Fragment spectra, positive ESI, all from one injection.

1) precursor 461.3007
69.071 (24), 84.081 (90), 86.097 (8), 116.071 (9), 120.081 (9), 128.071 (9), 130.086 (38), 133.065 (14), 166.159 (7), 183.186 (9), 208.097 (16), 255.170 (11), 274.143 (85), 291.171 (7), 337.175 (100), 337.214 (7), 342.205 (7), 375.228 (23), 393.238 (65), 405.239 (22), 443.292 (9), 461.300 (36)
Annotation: Ion C26H41N2O5+, likely [M+H]+ of C26H40N2O5; structure open. Retention 4.7 min.
Fragment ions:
69.071 C5H9+
84.081 C5H10N+
86.097 C5H12N+
116.071 C5H10NO2+
120.081 C8H10N+
128.071 C6H10NO2+
130.086 C6H12NO2+
133.065 C9H9O+
166.159 C11H20N+
183.186 C11H23N2+
208.097 C11H14NO3+
255.170 C13H23N2O3+
274.143 C16H20NO3+ (C10H21NO2 lost)
291.171 C16H23N2O3+ (C10H18O2 lost)
337.175 C17H25N2O5+ (C9H16 lost)
375.228 C21H31N2O4+ (C5H10O lost)
393.238 C21H33N2O5+ (C5H8 lost)
405.239 C22H33N2O5+ (C4H8 lost)
443.292 C26H39N2O4+ (H2O lost)
461.300 C26H41N2O5+ precursor

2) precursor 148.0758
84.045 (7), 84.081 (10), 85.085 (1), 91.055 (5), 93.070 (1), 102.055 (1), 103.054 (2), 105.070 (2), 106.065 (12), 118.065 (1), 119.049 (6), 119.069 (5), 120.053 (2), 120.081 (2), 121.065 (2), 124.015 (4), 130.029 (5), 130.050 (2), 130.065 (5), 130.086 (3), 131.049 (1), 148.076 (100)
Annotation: Composition C9H10NO+; not identified further. Retention 3.0 min.
Fragment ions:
84.045 C4H6NO+ (C5H4 lost)
91.055 C7H7+ (C2H3NO lost)
93.070 C7H9+ (C2HNO lost)
103.054 C8H7+ (CH3NO lost)
105.070 C8H9+ (HNCO lost)
106.065 C7H8N+ (C2H2O lost)
118.065 C8H8N+ (CH2O lost)
119.049 C8H7O+ (CH3N lost)
120.081 C8H10N+ (CO lost)
121.065 C8H9O+ (HCN lost)
130.065 C9H8N+ (H2O lost)
131.049 C9H7O+ (NH3 lost)
148.076 C9H10NO+ precursor

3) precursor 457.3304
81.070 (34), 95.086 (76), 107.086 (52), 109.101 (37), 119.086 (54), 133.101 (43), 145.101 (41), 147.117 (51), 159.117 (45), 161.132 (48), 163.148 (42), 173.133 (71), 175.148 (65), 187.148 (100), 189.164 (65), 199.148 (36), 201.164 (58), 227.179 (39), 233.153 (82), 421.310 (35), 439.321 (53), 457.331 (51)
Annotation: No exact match. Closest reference: Asiatic Acid, CC1CCC2(C(=O)O)CCC3(C)C(=CCC4C5(C)CC(O)C(O)C(C)(CO)C5CCC43C)C2C1C ([M+H-H2O]+ 471.3469), shifted by -14.0157 (-CH2). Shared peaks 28, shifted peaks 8. Ion formula C29H45O4+. The scaffold is a hypothesis. Retention 5.0 min.
Fragment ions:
81.070 C6H9+
95.086 C7H11+
107.086 C8H11+
109.101 C8H13+
119.086 C9H11+
133.101 C10H13+
145.101 C11H13+
147.117 C11H15+
159.117 C12H15+
161.132 C12H17+
163.148 C12H19+
173.133 C13H17+
175.148 C13H19+
187.148 C14H19+
189.164 C14H21+
199.148 C15H19+
201.164 C15H21+
233.153 C15H21O2+
421.310 C29H41O2+ (2 H2O lost)
439.321 C29H43O3+ (H2O lost)
457.331 C29H45O4+ precursor

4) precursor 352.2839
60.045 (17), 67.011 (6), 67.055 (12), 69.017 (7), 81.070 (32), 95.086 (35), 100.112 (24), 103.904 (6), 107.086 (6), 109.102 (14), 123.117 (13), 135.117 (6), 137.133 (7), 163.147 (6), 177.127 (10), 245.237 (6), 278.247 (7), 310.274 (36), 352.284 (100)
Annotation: Composition C21H38NO3+; not identified further. Retention 7.8 min.
Fragment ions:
60.045 C2H6NO+
67.055 C5H7+
81.070 C6H9+
95.086 C7H11+
100.112 C6H14N+
107.086 C8H11+
109.102 C8H13+
123.117 C9H15+
135.117 C10H15+
137.133 C10H17+
177.127 C12H17O+ (C9H21NO2 lost)
310.274 C19H36NO2+ (C2H2O lost)
352.284 C21H38NO3+ precursor

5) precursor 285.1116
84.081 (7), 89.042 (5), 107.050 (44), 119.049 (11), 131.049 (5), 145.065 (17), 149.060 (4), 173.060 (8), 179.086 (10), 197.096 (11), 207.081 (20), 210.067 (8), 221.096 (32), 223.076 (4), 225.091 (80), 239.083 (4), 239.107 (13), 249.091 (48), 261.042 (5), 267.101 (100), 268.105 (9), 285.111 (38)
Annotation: Composition C17H17O4+; not identified further. Retention 3.2 min.
Fragment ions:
107.050 C7H7O+ (C10H10O3 lost)
119.049 C8H7O+ (C9H10O3 lost)
131.049 C9H7O+ (C8H10O3 lost)
145.065 C10H9O+ (C7H8O3 lost)
149.060 C9H9O2+ (C8H8O2 lost)
173.060 C11H9O2+ (C6H8O2 lost)
179.086 C14H11+ (C3H6O4 lost)
197.096 C14H13O+ (C3H4O3 lost)
207.081 C15H11O+ (C2H6O3 lost)
221.096 C16H13O+ (CH2O2 + H2O lost)
223.076 C15H11O2+ (C2H6O2 lost)
225.091 C15H13O2+ (C2H4O2 lost)
239.107 C16H15O2+ (CH2O2 lost)
249.091 C17H13O2+ (2 H2O lost)
267.101 C17H15O3+ (H2O lost)
285.111 C17H17O4+ precursor

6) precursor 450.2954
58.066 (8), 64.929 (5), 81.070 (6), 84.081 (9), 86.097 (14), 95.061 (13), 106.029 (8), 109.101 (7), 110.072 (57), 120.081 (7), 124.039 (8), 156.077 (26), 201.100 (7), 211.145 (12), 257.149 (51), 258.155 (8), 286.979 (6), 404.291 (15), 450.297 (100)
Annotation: Ion C24H40N3O5+, likely [M+H]+ of C24H39N3O5; structure open. Likely class: Carboxylic acids and derivatives. Retention 3.9 min.
Fragment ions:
58.066 C3H8N+
81.070 C6H9+
84.081 C5H10N+
86.097 C5H12N+
95.061 C5H7N2+
106.029 C6H4NO+
109.101 C8H13+
110.072 C5H8N3+
120.081 C8H10N+
124.039 C6H6NO2+
156.077 C6H10N3O2+
211.145 C11H19N2O2+
257.149 C12H21N2O4+ (C12H19NO lost)
404.291 C23H38N3O3+ (CH2O2 lost)
450.297 C24H40N3O5+ precursor

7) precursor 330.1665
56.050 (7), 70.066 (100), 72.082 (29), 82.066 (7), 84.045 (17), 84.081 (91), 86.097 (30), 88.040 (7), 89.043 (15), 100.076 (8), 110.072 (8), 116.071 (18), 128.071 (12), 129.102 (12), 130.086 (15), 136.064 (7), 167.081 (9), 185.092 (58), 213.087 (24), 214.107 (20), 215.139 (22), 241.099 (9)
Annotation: Ion C14H24N3O6+, likely [M+H]+ of C14H23N3O6; structure open. Retention 0.6 min.
Fragment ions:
56.050 C3H6N+
70.066 C4H8N+
72.082 C4H10N+
82.066 C5H8N+
84.045 C4H6NO+
84.081 C5H10N+
86.097 C5H12N+
88.040 C3H6NO2+
100.076 C5H10NO+
110.072 C5H8N3+
116.071 C5H10NO2+
128.071 C6H10NO2+
129.102 C6H13N2O+
130.086 C6H12NO2+
167.081 C8H11N2O2+ (C6H13NO4 lost)
185.092 C8H13N2O3+ (C6H11NO3 lost)
213.087 C9H13N2O4+ (C5H11NO2 lost)
214.107 C10H16NO4+ (C4H8N2O2 lost)
215.139 C10H19N2O3+ (C4H5NO3 lost)

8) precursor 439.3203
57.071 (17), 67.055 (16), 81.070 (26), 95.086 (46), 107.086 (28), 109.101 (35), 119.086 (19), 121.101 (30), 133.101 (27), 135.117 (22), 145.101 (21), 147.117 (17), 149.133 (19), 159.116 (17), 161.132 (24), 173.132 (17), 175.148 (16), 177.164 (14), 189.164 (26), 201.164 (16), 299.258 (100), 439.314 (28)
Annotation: Ion formula probably C29H43O3+. Retention 5.7 min.
Fragment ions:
57.071 C4H9+
67.055 C5H7+
81.070 C6H9+
95.086 C7H11+
107.086 C8H11+
109.101 C8H13+
119.086 C9H11+
121.101 C9H13+
133.101 C10H13+
135.117 C10H15+
145.101 C11H13+
147.117 C11H15+
149.133 C11H17+
159.116 C12H15+
161.132 C12H17+
173.132 C13H17+
175.148 C13H19+
177.164 C13H21+
189.164 C14H21+
201.164 C15H21+
299.258 C18H35O3+ (C11H8 lost)

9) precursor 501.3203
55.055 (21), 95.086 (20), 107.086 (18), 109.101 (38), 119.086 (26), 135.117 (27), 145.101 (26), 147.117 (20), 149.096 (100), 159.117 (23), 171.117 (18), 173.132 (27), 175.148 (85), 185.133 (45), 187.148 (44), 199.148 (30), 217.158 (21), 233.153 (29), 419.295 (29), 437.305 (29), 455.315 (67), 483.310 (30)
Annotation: Composition C30H45O6+; not identified further. Likely class: Prenol lipids. Retention 5.4 min.
Fragment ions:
55.055 C4H7+
95.086 C7H11+
107.086 C8H11+
109.101 C8H13+
119.086 C9H11+
135.117 C10H15+
145.101 C11H13+
147.117 C11H15+
149.096 C10H13O+
159.117 C12H15+
171.117 C13H15+
173.132 C13H17+
175.148 C13H19+
185.133 C14H17+
187.148 C14H19+
199.148 C15H19+
217.158 C15H21O+
419.295 C29H39O2+ (CH6O4 lost)
437.305 C29H41O3+ (CH2O2 + H2O lost)
455.315 C29H43O4+ (CH2O2 lost)
483.310 C30H43O5+ (H2O lost)

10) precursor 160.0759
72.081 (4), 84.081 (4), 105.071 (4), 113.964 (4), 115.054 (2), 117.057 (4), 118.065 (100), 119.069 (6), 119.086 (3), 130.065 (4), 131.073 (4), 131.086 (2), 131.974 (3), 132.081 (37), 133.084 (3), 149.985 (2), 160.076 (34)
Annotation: Composition C10H10NO+; not identified further. May be an in-source fragment. Retention 2.8 min.
Fragment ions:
118.065 C8H8N+ (C2H2O lost)
132.081 C9H10N+ (CO lost)
160.076 C10H10NO+ precursor

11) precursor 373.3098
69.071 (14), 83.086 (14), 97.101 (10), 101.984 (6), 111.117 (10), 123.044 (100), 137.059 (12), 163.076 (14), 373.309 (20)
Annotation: Ion formula probably C25H41O2+. Another ion of the same compound would help confirm this. Retention 7.3 min.
Fragment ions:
69.071 C5H9+
83.086 C6H11+
97.101 C7H13+
111.117 C8H15+
123.044 C7H7O2+
137.059 C8H9O2+
163.076 C10H11O2+
373.309 C25H41O2+ precursor

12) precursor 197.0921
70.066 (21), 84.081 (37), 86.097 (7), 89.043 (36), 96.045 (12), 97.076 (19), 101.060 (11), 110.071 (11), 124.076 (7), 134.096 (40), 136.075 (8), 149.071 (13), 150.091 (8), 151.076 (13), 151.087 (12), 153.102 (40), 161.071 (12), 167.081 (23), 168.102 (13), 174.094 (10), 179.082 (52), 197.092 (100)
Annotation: Ion formula probably C9H13N2O3+. Retention 0.7 min.
Fragment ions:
70.066 C4H8N+ (C5H5NO3 lost)
84.081 C5H10N+ (C4H3NO3 lost)
96.045 C5H6NO+ (C4H7NO2 lost)
97.076 C5H9N2+ (C4H4O3 lost)
101.060 C5H9O2+ (C4H4N2O lost)
124.076 C7H10NO+ (C2H3NO2 lost)
136.075 C8H10NO+ (CH3NO2 lost)
149.071 C8H9N2O+ (CH4O2 lost)
151.087 C8H11N2O+ (CH2O2 lost)
153.102 C8H13N2O+ (CO2 lost)
161.071 C9H9N2O+ (2 H2O lost)
167.081 C8H11N2O2+ (CH2O lost)
179.082 C9H11N2O2+ (H2O lost)
197.092 C9H13N2O3+ precursor

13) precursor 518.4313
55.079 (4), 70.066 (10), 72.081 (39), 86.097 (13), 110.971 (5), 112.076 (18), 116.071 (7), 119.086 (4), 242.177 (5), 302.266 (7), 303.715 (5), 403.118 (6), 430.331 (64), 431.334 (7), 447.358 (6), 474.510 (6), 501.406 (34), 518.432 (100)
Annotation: Ion C31H56N3O3+, likely [M+H]+ of C31H55N3O3; structure open. Retention 3.7 min.
Fragment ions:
70.066 C4H8N+
72.081 C4H10N+
86.097 C5H12N+
112.076 C6H10NO+
116.071 C5H10NO2+
119.086 C9H11+
430.331 C27H44NO3+ (C4H12N2 lost)
447.358 C27H47N2O3+ (C4H9N lost)
501.406 C31H53N2O3+ (NH3 lost)
518.432 C31H56N3O3+ precursor

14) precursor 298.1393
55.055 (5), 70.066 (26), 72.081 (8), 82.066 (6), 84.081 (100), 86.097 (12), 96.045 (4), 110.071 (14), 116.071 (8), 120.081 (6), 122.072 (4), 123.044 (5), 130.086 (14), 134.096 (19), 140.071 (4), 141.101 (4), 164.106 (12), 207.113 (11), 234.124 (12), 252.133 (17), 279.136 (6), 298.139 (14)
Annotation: Ion formula probably C13H20N3O5+. Another ion of the same compound would help confirm this. Retention 0.7 min.
Fragment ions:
55.055 C4H7+
70.066 C4H8N+
72.081 C4H10N+
82.066 C5H8N+
84.081 C5H10N+
86.097 C5H12N+
96.045 C5H6NO+
110.071 C5H8N3+ (C8H12O5 lost)
116.071 C5H10NO2+ (C8H10N2O3 lost)
120.081 C8H10N+ (C5H10N2O5 lost)
122.072 C6H8N3+ (C7H12O5 lost)
123.044 C7H7O2+ (C6H13N3O3 lost)
130.086 C6H12NO2+ (C7H8N2O3 lost)
134.096 C9H12N+ (C4H8N2O5 lost)
140.071 C7H10NO2+ (C6H10N2O3 lost)
207.113 C11H15N2O2+ (C2H5NO3 lost)
234.124 C12H16N3O2+ (CH2O2 + H2O lost)
298.139 C13H20N3O5+ precursor

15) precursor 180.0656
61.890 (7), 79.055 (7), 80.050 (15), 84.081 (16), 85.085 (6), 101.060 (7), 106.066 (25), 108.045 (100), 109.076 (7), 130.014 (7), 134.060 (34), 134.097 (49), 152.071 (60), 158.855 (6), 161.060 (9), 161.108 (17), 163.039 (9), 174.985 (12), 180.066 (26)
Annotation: Composition C9H10NO3+; not identified further. Retention 1.2 min.
Fragment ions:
79.055 C6H7+ (C3H3NO3 lost)
80.050 C5H6N+ (C4H4O3 lost)
106.066 C7H8N+ (C2H2O3 lost)
108.045 C6H6NO+ (C3H4O2 lost)
134.060 C8H8NO+ (CH2O2 lost)
152.071 C8H10NO2+ (CO lost)
163.039 C9H7O3+ (NH3 lost)
180.066 C9H10NO3+ precursor

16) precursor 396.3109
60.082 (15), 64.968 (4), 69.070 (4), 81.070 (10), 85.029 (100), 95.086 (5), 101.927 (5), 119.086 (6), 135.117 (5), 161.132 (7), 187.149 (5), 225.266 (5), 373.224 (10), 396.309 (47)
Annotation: Composition C23H42NO4+; not identified further. Retention 5.9 min.
Fragment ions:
60.082 C3H10N+
69.070 C5H9+
81.070 C6H9+
85.029 C4H5O2+
95.086 C7H11+
119.086 C9H11+
135.117 C10H15+
161.132 C12H17+
187.149 C14H19+
396.309 C23H42NO4+ precursor

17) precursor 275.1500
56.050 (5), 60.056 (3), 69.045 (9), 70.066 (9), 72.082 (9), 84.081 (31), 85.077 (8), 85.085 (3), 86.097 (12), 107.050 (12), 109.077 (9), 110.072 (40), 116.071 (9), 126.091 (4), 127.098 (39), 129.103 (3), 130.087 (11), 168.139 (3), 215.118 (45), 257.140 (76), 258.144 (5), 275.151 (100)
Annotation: Composition C14H19N4O2+; not identified further. Retention 0.6 min.
Fragment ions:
56.050 C3H6N+
69.045 C3H5N2+
70.066 C4H8N+
72.082 C4H10N+
84.081 C5H10N+ (C9H9N3O2 lost)
85.077 C4H9N2+ (C10H10N2O2 lost)
86.097 C5H12N+ (C9H7N3O2 lost)
107.050 C7H7O+ (C7H12N4O lost)
109.077 C6H9N2+ (C8H10N2O2 lost)
110.072 C5H8N3+ (C9H11NO2 lost)
116.071 C5H10NO2+ (C9H9N3 lost)
126.091 C7H12NO+ (C7H7N3O lost)
127.098 C5H11N4+ (C9H8O2 lost)
130.087 C6H12NO2+ (C8H7N3 lost)
215.118 C13H15N2O+ (CH4N2O lost)
257.140 C14H17N4O+ (H2O lost)
275.151 C14H19N4O2+ precursor

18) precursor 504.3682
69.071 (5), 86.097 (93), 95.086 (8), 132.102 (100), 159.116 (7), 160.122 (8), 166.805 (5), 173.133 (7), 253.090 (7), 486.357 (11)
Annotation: Composition C30H50NO5+; not identified further. Retention 5.0 min.
Fragment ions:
86.097 C5H12N+
95.086 C7H11+
132.102 C6H14NO2+
159.116 C12H15+
173.133 C13H17+
486.357 C30H48NO4+ (H2O lost)

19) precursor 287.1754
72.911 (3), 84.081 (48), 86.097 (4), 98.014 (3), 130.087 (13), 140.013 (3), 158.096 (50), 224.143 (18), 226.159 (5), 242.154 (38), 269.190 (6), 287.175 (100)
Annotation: Ion formula probably C17H23N2O2+. Retention 4.0 min.
Fragment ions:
84.081 C5H10N+
86.097 C5H12N+
130.087 C6H12NO2+ (C11H11N lost)
158.096 C11H12N+ (C6H11NO2 lost)
224.143 C16H18N+ (CH5NO2 lost)
226.159 C16H20N+ (CH3NO2 lost)
242.154 C16H20NO+ (CH3NO lost)
287.175 C17H23N2O2+ precursor

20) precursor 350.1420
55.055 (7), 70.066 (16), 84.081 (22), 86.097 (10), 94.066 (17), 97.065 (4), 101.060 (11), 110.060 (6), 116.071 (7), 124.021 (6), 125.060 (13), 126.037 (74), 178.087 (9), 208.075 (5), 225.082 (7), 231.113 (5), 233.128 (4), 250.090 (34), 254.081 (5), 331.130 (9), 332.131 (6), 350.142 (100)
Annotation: Formula only (level 4): C18H23NO4S, [M+H]+. Retention 2.3 min.
Fragment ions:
55.055 C4H7+
70.066 C4H8N+
84.081 C5H10N+
86.097 C5H12N+
94.066 C6H8N+
97.065 C6H9O+
101.060 C5H9O2+
110.060 C6H8NO+
116.071 C5H10NO2+
124.021 C6H6NS+
125.060 C7H9O2+
126.037 C6H8NS+
178.087 C10H12NO2+ (C8H12O2S lost)
250.090 C13H16NO2S+ (C5H8O2 lost)
254.081 C15H12NO3+ (C3H12OS lost)
350.142 C18H24NO4S+ precursor

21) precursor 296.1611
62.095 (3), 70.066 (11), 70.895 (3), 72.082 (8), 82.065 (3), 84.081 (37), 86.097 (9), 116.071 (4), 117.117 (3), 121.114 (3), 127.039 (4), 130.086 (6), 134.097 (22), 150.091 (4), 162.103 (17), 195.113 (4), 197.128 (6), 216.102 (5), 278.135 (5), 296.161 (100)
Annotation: Composition C14H22N3O4+; not identified further. Retention 2.3 min.
Structure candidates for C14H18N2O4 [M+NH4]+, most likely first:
15% tyrosyl-proline, NC(Cc1ccc(O)cc1)C(=O)N1CCCC1C(=O)O
5% prolyltyrosine, O=C(O)C(Cc1ccc(O)cc1)NC(=O)C1CCCN1
80% something else
Fragment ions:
70.066 C4H8N+
72.082 C4H10N+
82.065 C5H8N+
84.081 C5H10N+
86.097 C5H12N+
116.071 C5H10NO2+ (C9H12N2O2 lost)
127.039 C6H7O3+ (C8H15N3O lost)
130.086 C6H12NO2+ (C8H10N2O2 lost)
134.097 C9H12N+ (C5H10N2O4 lost)
150.091 C9H12NO+ (C5H10N2O3 lost)
162.103 C9H12N3+ (C5H10O4 lost)
195.113 C10H15N2O2+ (C4H7NO2 lost)
197.128 C10H17N2O2+ (C4H5NO2 lost)
216.102 C13H14NO2+ (CH8N2O2 lost)
296.161 C14H22N3O4+ precursor

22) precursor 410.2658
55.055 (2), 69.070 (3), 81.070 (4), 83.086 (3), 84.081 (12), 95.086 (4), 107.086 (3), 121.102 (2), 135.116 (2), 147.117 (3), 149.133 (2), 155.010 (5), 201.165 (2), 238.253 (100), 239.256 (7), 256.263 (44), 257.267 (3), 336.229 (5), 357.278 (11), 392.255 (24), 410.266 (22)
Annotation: [M+H]+ of LPE O-14:1, C19H40NO6P. Retention 5.7 min.
Fragment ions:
84.081 C5H10N+
95.086 C7H11+
155.010 C3H8O5P+
238.253 C16H32N+ (C3H9O6P lost)
256.263 C16H34NO+ (C3H7O5P lost)
336.229 C16H35NO4P+ (C3H6O2 lost)
392.255 C19H39NO5P+ (H2O lost)
410.266 C19H41NO6P+ precursor

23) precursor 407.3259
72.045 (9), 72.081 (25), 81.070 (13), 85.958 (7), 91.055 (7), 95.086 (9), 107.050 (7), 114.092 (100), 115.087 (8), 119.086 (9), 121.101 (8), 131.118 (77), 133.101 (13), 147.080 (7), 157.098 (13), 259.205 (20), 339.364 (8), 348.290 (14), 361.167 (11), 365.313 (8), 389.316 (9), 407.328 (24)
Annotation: Composition C24H43N2O3+; not identified further. Retention 5.2 min.
Fragment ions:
72.045 C3H6NO+
72.081 C4H10N+
81.070 C6H9+
91.055 C7H7+
95.086 C7H11+
107.050 C7H7O+
114.092 C6H12NO+
115.087 C5H11N2O+
119.086 C9H11+
121.101 C9H13+
131.118 C6H15N2O+
133.101 C10H13+
157.098 C7H13N2O2+
348.290 C22H38NO2+ (C2H5NO lost)
389.316 C24H41N2O2+ (H2O lost)
407.328 C24H43N2O3+ precursor

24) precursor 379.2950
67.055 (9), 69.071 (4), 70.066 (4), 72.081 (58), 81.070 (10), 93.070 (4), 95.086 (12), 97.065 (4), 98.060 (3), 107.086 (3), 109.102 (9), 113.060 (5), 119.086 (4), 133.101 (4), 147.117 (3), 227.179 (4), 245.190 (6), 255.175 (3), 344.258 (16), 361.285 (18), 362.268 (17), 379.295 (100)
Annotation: Ion C22H39N2O3+, likely [M+H]+ of C22H38N2O3; structure open. Retention 4.5 min.
Fragment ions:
67.055 C5H7+
69.071 C5H9+
70.066 C4H8N+
72.081 C4H10N+
81.070 C6H9+
93.070 C7H9+
95.086 C7H11+
97.065 C6H9O+
98.060 C5H8NO+
107.086 C8H11+
109.102 C8H13+
113.060 C6H9O2+
119.086 C9H11+
133.101 C10H13+
147.117 C11H15+
245.190 C17H25O+ (C5H14N2O2 lost)
344.258 C22H34NO2+ (H2O + NH3 lost)
361.285 C22H37N2O2+ (H2O lost)
379.295 C22H39N2O3+ precursor

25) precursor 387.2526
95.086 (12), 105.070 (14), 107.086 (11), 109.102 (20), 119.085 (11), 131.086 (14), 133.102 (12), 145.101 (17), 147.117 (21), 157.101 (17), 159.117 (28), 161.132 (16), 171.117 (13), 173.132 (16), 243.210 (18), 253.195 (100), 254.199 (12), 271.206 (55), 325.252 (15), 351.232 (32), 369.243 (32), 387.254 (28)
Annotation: Level 3: related to the [M+H-H2O]+ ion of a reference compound, CC1(C(=O)O)CCCC2(C)C1CCC13CC(CCC21)C1(CO)OC31, with +C4H6O (+70.0419 Da). 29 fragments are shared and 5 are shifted. That gives C24H35O4+. The formula is firmer than the structure. Retention 4.1 min.
Fragment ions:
95.086 C7H11+
105.070 C8H9+
107.086 C8H11+
109.102 C8H13+
119.085 C9H11+
131.086 C10H11+
133.102 C10H13+
145.101 C11H13+
147.117 C11H15+
157.101 C12H13+
159.117 C12H15+
171.117 C13H15+
173.132 C13H17+
243.210 C18H27+ (C6H8O4 lost)
253.195 C19H25+ (C5H10O4 lost)
271.206 C19H27O+ (C5H8O3 lost)
351.232 C24H31O2+ (2 H2O lost)
369.243 C24H33O3+ (H2O lost)
387.254 C24H35O4+ precursor

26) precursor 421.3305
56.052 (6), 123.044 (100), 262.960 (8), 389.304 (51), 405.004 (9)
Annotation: Composition C26H45O4+; not identified further. Retention 8.3 min.
Fragment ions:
123.044 C7H7O2+

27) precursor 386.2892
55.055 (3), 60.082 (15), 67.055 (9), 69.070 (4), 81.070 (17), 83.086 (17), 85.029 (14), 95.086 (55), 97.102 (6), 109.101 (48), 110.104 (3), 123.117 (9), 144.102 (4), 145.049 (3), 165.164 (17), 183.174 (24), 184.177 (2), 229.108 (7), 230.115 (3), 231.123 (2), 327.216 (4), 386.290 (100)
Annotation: Composition C21H40NO5+; not identified further. Retention 5.1 min.
Fragment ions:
55.055 C4H7+
60.082 C3H10N+
67.055 C5H7+
69.070 C5H9+
81.070 C6H9+
83.086 C6H11+
85.029 C4H5O2+
95.086 C7H11+
97.102 C7H13+
109.101 C8H13+
123.117 C9H15+
144.102 C7H14NO2+
145.049 C6H9O4+
165.164 C12H21+
183.174 C12H23O+
229.108 C11H17O5+ (C10H23N lost)
386.290 C21H40NO5+ precursor

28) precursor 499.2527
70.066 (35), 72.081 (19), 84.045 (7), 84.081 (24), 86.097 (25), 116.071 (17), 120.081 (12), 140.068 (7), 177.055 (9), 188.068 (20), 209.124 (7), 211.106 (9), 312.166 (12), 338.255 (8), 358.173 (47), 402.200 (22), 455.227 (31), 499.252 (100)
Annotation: Ion C24H36N4NaO6+, likely [M+Na]+ of C24H36N4O6; structure open. Retention 3.1 min.
Structure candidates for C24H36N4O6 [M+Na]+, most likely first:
10% CCC(C)C(N)C(=O)NC(C(=O)NC(Cc1ccccc1)C(=O)N1CCCC1C(=O)O)C(C)O (in silico)
4% CCC(C)C(NC(=O)C(N)C(C)O)C(=O)NC(Cc1ccccc1)C(=O)N1CCCC1C(=O)O (in silico)
86% something else
Fragment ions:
70.066 C4H8N+
72.081 C4H10N+
84.045 C4H6NO+
84.081 C5H10N+
86.097 C5H12N+
116.071 C5H10NO2+
120.081 C8H10N+
140.068 C5H11NNaO2+
177.055 C10H9O3+
188.068 C9H11NNaO2+
209.124 C6H17N4O4+
211.106 C8H16N2NaO3+
358.173 C17H25N3NaO4+ (C7H11NO2 lost)
402.200 C19H29N3NaO5+ (C5H7NO lost)
455.227 C22H32N4NaO5+ (C2H4O lost)
499.252 C24H36N4NaO6+ precursor

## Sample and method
Source: Rattus norvegicus
MS platform: Q Exactive
Preparation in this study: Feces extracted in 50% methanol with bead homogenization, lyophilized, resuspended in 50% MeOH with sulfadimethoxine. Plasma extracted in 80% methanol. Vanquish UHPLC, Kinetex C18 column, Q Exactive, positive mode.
Material: feces
Extract: methanol-water methanol-water (1:1)
Treatment: control diet
Latitude and longitude as deposited: 42.06 N, 87.67 W
Method: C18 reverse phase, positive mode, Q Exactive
Strain: Sprague Dawley
Time: time point 1
Study: ONR Primary - Stool and Plasma
Repository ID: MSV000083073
